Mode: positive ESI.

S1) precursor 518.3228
81.0700	2	C6H9+
83.0494	2
86.0965	16	C5H12N+
104.1071	100	C5H14NO+
146.9819	21	C2H5NaO4P+
313.2733	11	C19H37O3+
407.3360	2
415.2820	12
431.2774	10
442.3521	2
459.2484	79	C21H41NaO7P+ loss of C3H9N
460.3661	7
518.3232	17	C24H50NNaO7P+ precursor
Assignment: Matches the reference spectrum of LPC 16:0: C24H50NO7P, ion [M+Na]+. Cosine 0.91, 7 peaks. Retention time: 553 s.

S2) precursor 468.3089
76.0760	12	C3H10NO+
81.0702	4	C6H9+
83.0857	4
85.1014	5	C6H13+
89.0598	7	C4H9O2+
95.0856	6	C7H11+
97.1015	4
109.1013	5	C8H13+
123.1166	2
133.0863	3
230.0793	3
296.2948	3
313.2738	100	C19H37O3+ loss of C3H10NO4P
314.2777	2
327.2896	38	C20H39O3+ loss of C2H8NO4P
450.2977	5	C22H45NO6P+ loss of H2O
468.3077	6	C22H47NO7P+ precursor
Assignment: [M+H]+ of LPE 17:0, C22H46NO7P (rule-based lipid annotation). The spectrum gives chain length, not branching or attachment site. Retention time: 554 s.

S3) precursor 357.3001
79.0546	12
81.0701	66	C6H9+
83.0858	59	C6H11+
85.0652	5
85.1014	13	C6H13+
90.9766	11
91.0544	4
93.0699	28	C7H9+
95.0856	82	C7H11+
97.0647	15	C6H9O+
97.1012	47	C7H13+
107.0855	34	C8H11+
109.1013	39	C8H13+
111.0806	8	C7H11O+
111.1169	18	C8H15+
121.1012	81	C9H13+
123.1169	17	C9H15+
125.0964	5	C8H13O+
135.1169	68	C10H15+
137.1326	9	C10H17+
139.1117	9	C9H15O+
145.1293	4
149.1327	33	C11H17+
151.1482	13	C11H19+
153.1275	7	C10H17O+
163.1481	12	C12H19+ loss of C9H22O4
165.1640	9	C12H21+ loss of C9H20O4
177.1639	7	C13H21+ loss of C8H20O4
191.1801	5	C14H23+ loss of C7H18O4
205.1948	5
220.9346	9
247.2422	79	C18H31+ loss of C3H10O4
265.2530	90	C18H33O+ loss of C3H8O3
339.1650	28
339.2896	100	C21H39O3+ loss of H2O
357.2994	9	C21H41O4+ precursor
Assignment: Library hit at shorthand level: MG 18:1 | C21H40O4 | [M+H]+. The chain is known only by its carbons and double bonds. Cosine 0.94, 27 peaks. Retention time: 555 s.

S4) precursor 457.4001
83.0856	1
88.0758	3	C4H10NO+
95.0857	1
97.1011	1
107.0857	1
112.0757	5	C6H10NO+
114.0548	1
116.0707	39	C5H10NO2+
121.1013	1
135.1164	1
158.0813	14	C7H12NO3+
282.2796	1
380.3163	10	C23H42NO3+ loss of C3H11NO
398.3268	20	C23H44NO4+ loss of C3H9N
457.4002	100	C26H53N2O4+ precursor
Assignment: The ion is C26H53N2O4+. Confidence 0.99. Retention time: 555 s.

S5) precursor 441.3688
115.0866	100	C5H11N2O+
116.0707	11	C5H10NO2+
133.0970	5	C5H13N2O2+
141.0658	3
387.3386	3
405.3473	9	C25H45N2O2+ loss of 2 H2O
423.3582	13	C25H47N2O3+ loss of H2O
424.3429	2	C25H46NO4+ loss of NH3
441.3676	10	C25H49N2O4+ precursor
Assignment: Level 3: related to the [M+H]+ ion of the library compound, CCCCCCCCCCCCCCCCCC(=O)NC(CCCN)C(=O)O, with +C2H2O (+42.0106 Da). (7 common, 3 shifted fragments) So [M+H]+ of C25H48N2O4. The scaffold is a hypothesis. Retention time: 556 s.

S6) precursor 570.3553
86.0966	21	C5H12N+
104.1070	87	C5H14NO+
124.9999	9	C2H6O4P+
136.0620	2
184.0734	100	C5H15NO4P+
552.3446	7	C30H51NO6P+ loss of H2O
570.3556	20	C30H53NO7P+ precursor
Assignment: LPC 22:5, C30H52NO7P, [M+H]+; lysophosphatidylcholine by its class-specific fragments. Retention time: 557 s.

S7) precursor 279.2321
79.0545	6	C6H7+
81.0701	95	C6H9+ loss of C12H22O2
83.0855	4	C6H11+ loss of C12H20O2
91.0542	3	C7H7+ loss of C11H24O2
93.0699	7	C7H9+ loss of C11H22O2
95.0856	100	C7H11+ loss of C11H20O2
97.1011	3	C7H13+ loss of C11H18O2
107.0857	9	C8H11+ loss of C10H20O2
109.1013	36	C8H13+ loss of C10H18O2
119.0856	4	C9H11+ loss of C9H20O2
121.1012	10	C9H13+ loss of C9H18O2
123.0802	3	C8H11O+ loss of C10H20O
123.1169	25	C9H15+ loss of C9H16O2
131.0856	7	C10H11+ loss of C8H20O2
133.1011	4	C10H13+ loss of C8H18O2
135.1168	9	C10H15+ loss of C8H16O2
137.1325	16	C10H17+ loss of C8H14O2
145.1015	4	C11H13+ loss of C7H18O2
147.1165	4	C11H15+ loss of C7H16O2
149.0959	3	C10H13O+ loss of C8H18O
149.1324	6	C11H17+ loss of C7H14O2
151.1482	7	C11H19+ loss of C7H12O2
159.1166	5
161.1326	2	C12H17+ loss of C6H14O2
163.1122	4	C11H15O+ loss of C7H16O
163.1482	5	C12H19+ loss of C6H12O2
173.1326	11
177.1279	4	C12H17O+ loss of C6H14O
187.1480	5
191.1433	3	C13H19O+ loss of C5H12O
195.1384	4	C12H19O2+ loss of C6H12
209.1537	6	C13H21O2+ loss of C5H10
223.1697	4	C14H23O2+ loss of C4H8
243.2116	4	C18H27+ loss of 2 H2O
261.2217	5	C18H29O+ loss of H2O
279.2320	31	C18H31O2+ precursor
Assignment: Lipid FA 18:3 (C18H30O2, [M+H]+), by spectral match. Retention time: 558 s.

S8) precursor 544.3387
86.0965	15	C5H12N+
104.1070	100	C5H14NO+
115.0866	4
146.9818	21	C2H5NaO4P+
339.2896	9	C21H39O3+
441.2973	31
457.2924	14
485.2640	67	C23H43NaO7P+ loss of C3H9N
544.3396	21	C26H52NNaO7P+ precursor
Assignment: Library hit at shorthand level: LPC 18:1 | C26H52NO7P | [M+Na]+. Double-bond position and branching are not determined. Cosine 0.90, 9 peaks. Retention time: 559 s.

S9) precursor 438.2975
81.0701	4	C6H9+
84.0809	7	C5H10N+
95.0855	6	C7H11+
97.1013	3	C7H13+
109.1015	4
121.1016	2
125.0301	2
127.1120	2
131.0850	2
133.1017	2
155.0106	9	C3H8O5P+
219.9033	2
260.2097	2
266.2844	100	C18H36N+ loss of C3H9O6P
284.2949	45	C18H38NO+ loss of C3H7O5P
364.2614	5	C18H39NO4P+ loss of C3H6O2
368.3016	3
374.7167	2
385.3292	7
386.3147	7
403.3393	9
404.3259	3
420.2876	26	C21H43NO5P+ loss of H2O
438.2967	27	C21H45NO6P+ precursor
Assignment: C21H44NO6P, [M+H]+: LPE O-16:1 or an isomer (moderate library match). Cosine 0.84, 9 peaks. Retention time: 559 s.

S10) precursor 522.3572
86.0965	17	C5H12N+
104.1070	73	C5H14NO+
124.9998	7	C2H6O4P+
144.1018	3
184.0734	100	C5H15NO4P+
236.1493	11
504.3464	8	C26H51NO6P+ loss of H2O
Assignment: Level 3: LPC 18:1 | C26H52NO7P | [M+H]+. Retention time: 559 s.

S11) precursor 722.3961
83.0493	100	C5H7O+
101.0597	36	C5H9O2+
169.0859	13	C9H13O3+
183.1016	21	C10H15O3+
187.0965	5	C9H15O4+
201.1121	7	C10H17O4+
269.1385	2
287.1490	3
301.1646	2
381.3197	2
Assignment: C34H60NO15+; most likely C34H56O15 as [M+NH4]+. No structure assigned. Confidence 0.94. Retention time: 560 s.

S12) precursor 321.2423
81.0701	3	C6H9+
83.0856	1
93.0698	3	C7H9+
95.0856	5	C7H11+
99.0804	1
105.0700	1
107.0857	3	C8H11+
109.0647	3	C7H9O+
109.1012	2	C8H13+
111.0804	1
119.0854	2	C9H11+
121.1012	3	C9H13+
123.0805	16	C8H11O+ loss of C12H22O2
123.1165	1
133.1011	2	C10H13+ loss of C10H20O3
135.1167	1
137.0962	2	C9H13O+ loss of C11H20O2
139.1117	2	C9H15O+ loss of C11H18O2
145.1010	1
147.1168	1
149.0962	1
149.1325	1
151.1118	24	C10H15O+ loss of C10H18O2
159.1164	1
161.1326	1
165.1277	2	C11H17O+ loss of C9H16O2
179.1431	34	C12H19O+ loss of C8H14O2
187.1479	1
193.1587	1
247.1696	1
261.2211	2	C18H29O+ loss of C2H4O2
265.1799	17	C16H25O3+ loss of C4H8
280.1421	1
289.2166	2	C19H29O2+ loss of CH4O
303.2322	6	C20H31O2+ loss of H2O
321.2425	100	C20H33O3+ precursor
Assignment: The ion is C20H33O3+. Confidence 1.00. Retention time: 560 s.

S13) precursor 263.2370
79.0546	12	C6H7+ loss of C12H24O
81.0701	73	C6H9+ loss of C12H22O
83.0858	14	C6H11+ loss of C12H20O
85.0649	3
85.1012	4	C6H13+ loss of C12H18O
91.0542	11	C7H7+ loss of C11H24O
93.0700	16	C7H9+ loss of C11H22O
95.0856	76	C7H11+ loss of C11H20O
97.0649	8	C6H9O+ loss of C12H22
97.1014	9	C7H13+ loss of C11H18O
99.0806	7	C6H11O+ loss of C12H20
105.0701	6	C8H9+ loss of C10H22O
107.0855	15	C8H11+ loss of C10H20O
109.1013	49	C8H13+ loss of C10H18O
111.0810	6	C7H11O+ loss of C11H20
113.0961	3	C7H13O+ loss of C11H18
119.0854	12	C9H11+ loss of C9H20O
121.1011	20	C9H13+ loss of C9H18O
123.1169	24	C9H15+ loss of C9H16O
133.1012	19	C10H13+ loss of C8H18O
135.1171	10	C10H15+ loss of C8H16O
137.1325	11	C10H17+ loss of C8H14O
141.1271	3
147.1169	16	C11H15+ loss of C7H16O
149.1326	12	C11H17+ loss of C7H14O
151.1480	13	C11H19+ loss of C7H12O
155.1432	4	C10H19O+ loss of C8H12
161.1325	17	C12H17+ loss of C6H14O
163.1482	13	C12H19+ loss of C6H12O
165.1639	15	C12H21+ loss of C6H10O
175.1483	14	C13H19+ loss of C5H12O
179.1798	9	C13H23+ loss of C5H8O
189.1638	5	C14H21+ loss of C4H10O
217.1949	4	C16H25+ loss of C2H6O
245.2265	60	C18H29+ loss of H2O
263.2370	100	C18H31O+ precursor
Assignment: The ion is C18H31O+. Likely class: Fatty Acyls. Confidence 1.00. Retention time: 561 s.

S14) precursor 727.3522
209.0784	14	C9H14NaO4+
218.1960	3
223.0948	25	C10H16NaO4+
241.1048	11	C10H18NaO5+
261.1302	3	C10H22NaO6+
278.2855	6
309.1305	33	C14H22NaO6+
323.1473	26	C15H24NaO6+
327.1392	4	C23H19O2+
334.7868	3
341.1575	12	C15H26NaO7+
409.1827	25	C19H30NaO8+
423.2000	5
427.1935	10	C19H32NaO9+
441.2104	9
509.2348	14	C24H38NaO10+
527.2444	7	C24H40NaO11+
609.2872	9	C29H46NaO12+ loss of C5H10O3
627.2917	4
727.3496	100	C34H56NaO15+ precursor
Assignment: C34H56NaO15+; most likely C34H56O15 as [M+Na]+. No structure assigned. Confidence 0.96. Retention time: 562 s.

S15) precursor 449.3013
120.0808	84	C8H10N+
121.0649	3
163.0753	5	C10H11O2+
180.1020	100	C10H14NO2+
242.2116	43	C14H28NO2+
270.2079	3
Assignment: C25H41N2O5+; most likely C25H40N2O5 as [M+H]+. No structure assigned. Confidence 0.96. Retention time: 563 s.

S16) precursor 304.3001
91.0543	46	C7H7+
212.2375	27	C14H30N+ loss of C7H8
304.3002	100	C21H38N+ precursor
Assignment: Benzododecinium, CCCCCCCCCCCC[N+](C)(C)Cc1ccccc1 or a close isomer (C21H38N, [M]+). Likely class: Benzene and substituted derivatives. Confidence 0.96. Retention time: 564 s.
Chance of each structure for C21H38N [M]+: 0.49 Benzododecinium, CCCCCCCCCCCC[N+](C)(C)Cc1ccccc1 | 0.51 none of these

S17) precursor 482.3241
76.0759	12	C3H10NO+
81.0700	6	C6H9+
83.0858	4	C6H11+
85.1013	4
86.0964	5	C5H12N+
95.0855	6	C7H11+
97.1012	4	C7H13+
104.1070	36	C5H14NO+
104.8975	2
110.8889	2
124.1448	2
127.0213	2
128.9268	2
140.0674	3
155.0098	4
156.0419	4
184.0739	6	C5H15NO4P+
271.0421	3
304.6867	3
310.3109	5	C20H40NO+ loss of C3H9O6P
315.2251	3
327.2895	100	C20H39O3+ loss of C3H10NO4P
328.2939	6
336.3261	2
341.3060	7	C21H41O3+ loss of C2H8NO4P
379.2811	5
395.2750	15
464.3163	5
Assignment: The ion is C23H49NO7P+. Confidence 1.00. Retention time: 564 s.

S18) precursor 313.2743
81.0701	13	C6H9+
83.0857	12	C6H11+
84.9598	1
85.0650	1
85.1013	21	C6H13+
89.0599	3
95.0856	22	C7H11+
97.0649	1
97.1012	8	C7H13+
99.1169	1
101.0599	1	C5H9O2+
103.0755	3	C5H11O2+
107.0855	1
109.1013	11	C8H13+
111.0803	1
111.1169	2	C8H15+
117.0909	1	C6H13O2+ loss of C13H24O
121.1015	1	C9H13+ loss of C10H24O3
123.1167	6	C9H15+ loss of C10H22O3
125.1326	1	C9H17+ loss of C10H20O3
137.1326	3	C10H17+ loss of C9H20O3
139.1116	1	C9H15O+ loss of C10H22O2
151.1476	1
165.1639	1
188.0705	1
192.9106	1
221.2268	1
239.2368	4	C16H31O+ loss of C3H6O2
248.9001	2
253.2362	1
257.2478	6	C16H33O2+ loss of C3H4O
266.9099	1
271.2457	1
282.2805	1
296.2951	1
313.2740	100	C19H37O3+ precursor
Assignment: The ion is C19H37O3+. Confidence 1.00. Retention time: 566 s.

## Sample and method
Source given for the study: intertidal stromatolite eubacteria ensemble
Acquired on: Q Exactive
Preparation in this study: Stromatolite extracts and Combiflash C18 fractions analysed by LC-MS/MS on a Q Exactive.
Run details: setting: intertidal pool; flag: 7; material: stromatolite
Data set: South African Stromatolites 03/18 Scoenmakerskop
